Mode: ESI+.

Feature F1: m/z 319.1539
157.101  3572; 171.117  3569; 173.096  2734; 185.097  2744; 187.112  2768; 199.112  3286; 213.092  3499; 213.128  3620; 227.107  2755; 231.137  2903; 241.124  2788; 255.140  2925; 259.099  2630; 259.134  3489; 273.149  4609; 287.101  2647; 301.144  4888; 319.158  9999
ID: Composition C18H23O5+; not identified further. tR 371 s.
Peak formulas, by exact mass: m/z 319.158 C18H23O5+ precursor; m/z 301.144 C18H21O4+ loss of H2O; m/z 273.149 C17H21O3+ loss of CH2O2; m/z 259.134 C16H19O3+ loss of C2H4O2; m/z 241.124 C16H17O2+ loss of C2H6O3; m/z 227.107 C15H15O2+ loss of C3H8O3; m/z 213.128 C15H17O+ loss of C3H6O4; m/z 213.092 C14H13O2+ loss of C4H10O3; m/z 199.112 C14H15O+ loss of C4H8O4; m/z 187.112 C13H15O+ loss of C5H8O4; m/z 185.097 C13H13O+ loss of C5H10O4; m/z 173.096 C12H13O+ loss of C6H10O4; m/z 171.117 C13H15+ loss of C5H8O5; m/z 157.101 C12H13+ loss of C6H10O5

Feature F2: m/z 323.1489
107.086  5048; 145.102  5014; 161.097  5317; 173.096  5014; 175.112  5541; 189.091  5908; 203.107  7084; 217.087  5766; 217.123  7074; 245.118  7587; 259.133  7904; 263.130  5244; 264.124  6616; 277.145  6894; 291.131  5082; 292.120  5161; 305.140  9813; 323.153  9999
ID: Unknown. tR 373 s.

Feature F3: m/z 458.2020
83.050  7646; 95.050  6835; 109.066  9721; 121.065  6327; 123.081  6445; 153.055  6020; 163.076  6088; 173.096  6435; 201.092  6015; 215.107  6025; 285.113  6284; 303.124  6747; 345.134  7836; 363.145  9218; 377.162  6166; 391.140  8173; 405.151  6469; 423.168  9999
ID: Ion C21H32NO10+, likely [M+NH4]+ of C21H28O10; structure open. tR 373 s.
Peak formulas, by exact mass: m/z 423.168 C21H27O9+ loss of H2O + NH3; m/z 391.140 C20H23O8+ loss of CH9NO2; m/z 377.162 C20H25O7+ loss of CH7NO3; m/z 363.145 C19H23O7+ loss of C2H9NO3; m/z 345.134 C19H21O6+ loss of C2H11NO4; m/z 215.107 C14H15O2+; m/z 201.092 C13H13O2+; m/z 173.096 C12H13O+; m/z 163.076 C10H11O2+; m/z 153.055 C8H9O3+; m/z 121.065 C8H9O+; m/z 109.066 C7H9O+; m/z 95.050 C6H7O+; m/z 83.050 C5H7O+

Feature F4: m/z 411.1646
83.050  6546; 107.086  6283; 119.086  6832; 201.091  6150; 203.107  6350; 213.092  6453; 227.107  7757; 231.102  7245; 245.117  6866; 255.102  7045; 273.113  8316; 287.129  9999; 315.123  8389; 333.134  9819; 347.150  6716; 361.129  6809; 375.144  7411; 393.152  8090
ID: Composition C20H27O9+; not identified further. tR 374 s.
Peak formulas, by exact mass: m/z 361.129 C19H21O7+ loss of CH6O2; m/z 347.150 C19H23O6+ loss of CH2O2 + H2O; m/z 333.134 C18H21O6+ loss of C2H6O3; m/z 315.123 C18H19O5+ loss of C2H8O4; m/z 287.129 C17H19O4+ loss of C3H8O5; m/z 273.113 C16H17O4+ loss of C4H10O5; m/z 231.102 C14H15O3+ loss of C6H12O6; m/z 227.107 C15H15O2+ loss of C5H12O7; m/z 213.092 C14H13O2+ loss of C6H14O7; m/z 203.107 C13H15O2+; m/z 201.091 C13H13O2+; m/z 119.086 C9H11+; m/z 107.086 C8H11+; m/z 83.050 C5H7O+

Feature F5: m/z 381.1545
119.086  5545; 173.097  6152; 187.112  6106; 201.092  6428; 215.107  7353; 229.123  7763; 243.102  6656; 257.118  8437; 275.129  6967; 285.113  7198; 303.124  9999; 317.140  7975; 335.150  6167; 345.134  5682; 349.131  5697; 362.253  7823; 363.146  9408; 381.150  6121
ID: Composition C19H25O8+; not identified further. tR 376 s.
Peak formulas, by exact mass: m/z 363.146 C19H23O7+ loss of H2O; m/z 349.131 C18H21O7+ loss of CH4O; m/z 345.134 C19H21O6+ loss of 2 H2O; m/z 335.150 C18H23O6+ loss of CH2O2; m/z 317.140 C18H21O5+ loss of CH2O2 + H2O; m/z 303.124 C17H19O5+ loss of C2H6O3; m/z 285.113 C17H17O4+ loss of C2H8O4; m/z 275.129 C16H19O4+ loss of C3H6O4; m/z 257.118 C16H17O3+ loss of C3H8O5; m/z 243.102 C15H15O3+ loss of C4H10O5; m/z 229.123 C15H17O2+ loss of C4H8O6; m/z 215.107 C14H15O2+ loss of C5H10O6; m/z 201.092 C13H13O2+ loss of C6H12O6; m/z 187.112 C13H15O+ loss of C6H10O7; m/z 173.097 C12H13O+; m/z 119.086 C9H11+

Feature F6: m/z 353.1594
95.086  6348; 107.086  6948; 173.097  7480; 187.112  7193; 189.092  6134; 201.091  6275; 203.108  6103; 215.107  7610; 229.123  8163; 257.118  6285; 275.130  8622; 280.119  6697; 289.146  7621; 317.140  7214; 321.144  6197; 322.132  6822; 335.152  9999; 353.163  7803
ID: Unassigned. tR 377 s.

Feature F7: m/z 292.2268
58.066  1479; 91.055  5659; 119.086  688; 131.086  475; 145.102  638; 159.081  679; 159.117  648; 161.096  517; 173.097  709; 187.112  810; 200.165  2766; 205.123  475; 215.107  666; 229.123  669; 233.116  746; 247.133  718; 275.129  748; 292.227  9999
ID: Composition C18H30NO2+; not identified further. tR 377 s.
Peak formulas, by exact mass: m/z 292.227 C18H30NO2+ precursor; m/z 205.123 C13H17O2+ loss of C5H13N; m/z 200.165 C11H22NO2+ loss of C7H8; m/z 161.096 C11H13O+ loss of C7H17NO; m/z 159.117 C12H15+ loss of C6H15NO2; m/z 159.081 C11H11O+ loss of C7H19NO; m/z 131.086 C10H11+ loss of C8H19NO2; m/z 119.086 C9H11+ loss of C9H19NO2; m/z 91.055 C7H7+; m/z 58.066 C3H8N+

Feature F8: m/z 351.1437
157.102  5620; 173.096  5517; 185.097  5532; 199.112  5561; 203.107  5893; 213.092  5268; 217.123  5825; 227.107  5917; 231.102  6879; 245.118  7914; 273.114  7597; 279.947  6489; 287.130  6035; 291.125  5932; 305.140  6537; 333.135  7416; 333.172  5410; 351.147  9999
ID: Ion C18H23O7+, likely [M+H]+ of C18H22O7; structure open. tR 379 s.
Peak formulas, by exact mass: m/z 351.147 C18H23O7+ precursor; m/z 333.135 C18H21O6+ loss of H2O; m/z 305.140 C17H21O5+ loss of CH2O2; m/z 287.130 C17H19O4+ loss of CH2O2 + H2O; m/z 273.114 C16H17O4+ loss of C2H6O3; m/z 245.118 C15H17O3+ loss of C3H6O4; m/z 231.102 C14H15O3+ loss of C4H8O4; m/z 227.107 C15H15O2+ loss of C3H8O5; m/z 217.123 C14H17O2+ loss of C4H6O5; m/z 213.092 C14H13O2+ loss of C4H10O5; m/z 203.107 C13H15O2+ loss of C5H8O5; m/z 199.112 C14H15O+ loss of C4H8O6; m/z 185.097 C13H13O+ loss of C5H10O6; m/z 173.096 C12H13O+ loss of C6H10O6; m/z 157.102 C12H13+ loss of C6H10O7
Possible structures for C18H22O7 [M+H]+ (probability): CC1C(=O)OC2CC34C5CC(C(C)(C)C)C3C(=O)OC4(C(=O)O5)C21O: 0.08; CC(C)C1OC(=O)C2=C1C(O)C1OC(=O)C3(C)C(O)C4OC4C2(C)C13: 0.05; none of these: 0.87

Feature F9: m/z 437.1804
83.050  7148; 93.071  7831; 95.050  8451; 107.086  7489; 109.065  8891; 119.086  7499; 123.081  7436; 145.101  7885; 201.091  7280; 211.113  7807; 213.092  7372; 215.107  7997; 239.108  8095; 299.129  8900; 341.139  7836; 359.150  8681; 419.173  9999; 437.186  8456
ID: Not annotated. tR 379 s.

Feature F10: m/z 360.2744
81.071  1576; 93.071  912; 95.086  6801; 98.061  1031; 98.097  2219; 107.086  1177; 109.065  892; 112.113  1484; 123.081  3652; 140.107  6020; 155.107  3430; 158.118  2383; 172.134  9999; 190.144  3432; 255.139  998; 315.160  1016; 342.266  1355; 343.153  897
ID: Ion C19H38NO5+, likely [M+H]+ of C19H37NO5; structure open. tR 380 s.
Peak formulas, by exact mass: m/z 342.266 C19H36NO4+ loss of H2O; m/z 190.144 C9H20NO3+ loss of C10H18O2; m/z 172.134 C9H18NO2+ loss of C10H20O3; m/z 158.118 C8H16NO2+; m/z 155.107 C9H15O2+; m/z 140.107 C8H14NO+; m/z 112.113 C7H14N+; m/z 109.065 C7H9O+; m/z 107.086 C8H11+; m/z 98.097 C6H12N+; m/z 98.061 C5H8NO+; m/z 95.086 C7H11+; m/z 93.071 C7H9+; m/z 81.071 C6H9+

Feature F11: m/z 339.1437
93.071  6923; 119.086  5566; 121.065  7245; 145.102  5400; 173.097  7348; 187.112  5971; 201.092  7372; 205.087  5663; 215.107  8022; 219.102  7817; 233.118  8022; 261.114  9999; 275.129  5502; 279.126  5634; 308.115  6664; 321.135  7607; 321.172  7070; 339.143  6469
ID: Unassigned. tR 383 s.

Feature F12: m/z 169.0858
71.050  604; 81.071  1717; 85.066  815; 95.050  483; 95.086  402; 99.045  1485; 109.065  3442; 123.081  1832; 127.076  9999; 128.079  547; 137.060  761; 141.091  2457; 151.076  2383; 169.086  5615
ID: Ion C9H13O3+, likely [M+H]+ of C9H12O3; structure open. tR 386 s.
Peak formulas, by exact mass: m/z 169.086 C9H13O3+ precursor; m/z 151.076 C9H11O2+ loss of H2O; m/z 141.091 C8H13O2+ loss of CO; m/z 137.060 C8H9O2+ loss of CH4O; m/z 127.076 C7H11O2+ loss of C2H2O; m/z 109.065 C7H9O+ loss of C2H4O2; m/z 99.045 C5H7O2+ loss of C4H6O; m/z 95.086 C7H11+ loss of C2H2O3; m/z 95.050 C6H7O+ loss of C3H6O2; m/z 85.066 C5H9O+ loss of C4H4O2; m/z 81.071 C6H9+ loss of C3H4O3; m/z 71.050 C4H7O+ loss of C5H6O2
Possible structures for C9H12O3 [M+H]+ (probability): 3-methyl-4,7-dioxooct-2-enal, CC(=O)CCC(=O)C(C)=CC=O: 0.06; 3-acetyl-4-methylhex-3-ene-2,5-dione, CC(=O)C(C)=C(C(C)=O)C(C)=O: 0.05; 4-acetylhept-3-ene-2,6-dione, CC(=O)C=C(CC(C)=O)C(C)=O: 0.04; CC(=O)C1=C(C)OC2OCCC12: 0.04; none of these: 0.81

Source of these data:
Source given for the study: environmental samples
This injection: material: marine dissolved organic matter, PPL extract; method: laboratory 12; extract: PPL solid-phase extraction
Data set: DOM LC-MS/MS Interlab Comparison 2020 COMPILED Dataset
